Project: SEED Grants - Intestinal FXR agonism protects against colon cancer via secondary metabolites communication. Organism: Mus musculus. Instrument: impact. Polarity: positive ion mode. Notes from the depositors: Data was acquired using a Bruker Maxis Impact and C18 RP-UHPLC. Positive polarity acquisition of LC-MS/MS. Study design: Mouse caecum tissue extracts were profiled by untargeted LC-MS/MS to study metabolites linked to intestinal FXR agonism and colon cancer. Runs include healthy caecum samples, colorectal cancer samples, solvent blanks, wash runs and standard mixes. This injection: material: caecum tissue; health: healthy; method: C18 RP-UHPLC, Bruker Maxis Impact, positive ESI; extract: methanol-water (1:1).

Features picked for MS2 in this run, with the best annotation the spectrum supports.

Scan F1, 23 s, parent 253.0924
strong (>30%): 137.0461 [C5H5N4O+]
medium (5-30%): 110.0738 121.0410 127.0498 [C5H7N2O2+] 133.0514 [C6H5N4+] 138.0484 148.0758 [C9H10NO+] 189.1018
weak (<5%): 103.0529 110.0246 [C5H4NO2+] 110.0392 119.0394 121.0682 135.0674 139.0562 146.0617 149.1089 162.0815 179.1174 187.1217 190.0662 193.0578
Call: Likely formula C10H12N4O4 ([M+H]+, ion C10H13N4O4+).
Candidates for C10H12N4O4 [M+H]+, with the chance of each: Deoxyinosine, O=c1[nH]cnc2c1ncn2C1CC(O)C(CO)O1: 28%; O=c1[nH]cnc2c1ncn2C1OC(CO)CC1O: 5%; something else: 67%

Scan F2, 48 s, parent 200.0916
strong (>30%): 136.0761 [C8H10NO+]
medium (5-30%): 108.0807 [C7H10N+] 110.0974 [C7H12N+] 137.0791 138.0908 [C8H12NO+] 154.0863 [C8H12NO2+] 182.0809 [C9H12NO3+]
weak (<5%): 109.0886
Call: Likely formula C9H13NO4 ([M+H]+, ion C9H14NO4+).

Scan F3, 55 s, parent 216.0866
strong (>30%): 106.0657 [C7H8N+] 110.0598 [C6H8NO+]
medium (5-30%): 82.0654 [C5H8N+] 84.0520 84.0830 87.0660 98.0584 105.0326 [C7H5O+] 107.0678 108.0358 108.0781 111.0601 112.0144 117.0682 121.0750 124.0736 127.0614 129.0579 134.0631 136.0112 138.0535 143.0744 152.0695 153.0764 160.0651 162.0559 [C9H8NO2+] 162.1111 170.0830 170.1137 172.0724 180.0647 [C9H10NO3+] 186.0308 194.1029 195.0020 198.1097 200.1077
Call: Ion formula C9H14NO5+; adduct and structure open.
Candidates for C9H13NO5 [M+H]+, with the chance of each: 4-acetyl-3-(carboxymethyl)pyrrolidine-2-carboxylic acid, CC(=O)C1CNC(C(=O)O)C1CC(=O)O: 8%; CC(=O)C1=CC(=O)C(O)C(O)C(CO)N1 (in silico): 4%; something else: 88%

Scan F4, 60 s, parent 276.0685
strong (>30%): 276.0685 [C14H14NO3S+ precursor]
medium (5-30%): 149.0060 [C8H5OS+] 190.0318 [C10H8NOS+] 217.0174 232.0793 [C13H14NOS+] 258.0585 [C14H12NO2S+]
weak (<5%): 105.0343 [C7H5O+] 137.0054 [C7H5OS+] 150.0107 151.0022 163.0200 167.0155 [C8H7O2S+] 171.0785 172.0859 177.0012 [C9H5O2S+] 183.0742 188.0156 [C10H6NOS+] 189.0255 191.0383 197.0824 199.0998 204.0479 [C11H10NOS+] 205.0629 216.0106 [C11H6NO2S+] 233.0826 259.0603 260.0554
Call: Likely formula C14H13NO3S ([M+H]+, ion C14H14NO3S+).

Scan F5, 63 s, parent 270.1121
strong (>30%): 209.0825 224.1068 [C15H14NO+] 270.1120 [C16H16NO3+ precursor]
medium (5-30%): 103.0553 132.0429 146.0567 179.0838 182.0636 183.0683 [C12H9NO+•] 184.0777 196.0752 [C13H10NO+] 197.0954 [C14H13O+] 206.0972 [C15H12N+] 207.0803 [C15H11O+] 210.0860 222.0905 [C15H12NO+] 225.1083 226.1231 [C15H16NO+]
weak (<5%): 130.0644 [C9H8N+] 131.0726 133.0491 157.0642 [C11H9O+] 165.0706 [C13H9+] 166.0824 168.0617 170.0618 180.0849 185.0843 191.0741 207.1018 208.0760 [C14H10NO+] 223.0968 242.1159 255.0853
Call: Likely formula C16H15NO3 ([M+H]+, ion C16H16NO3+).
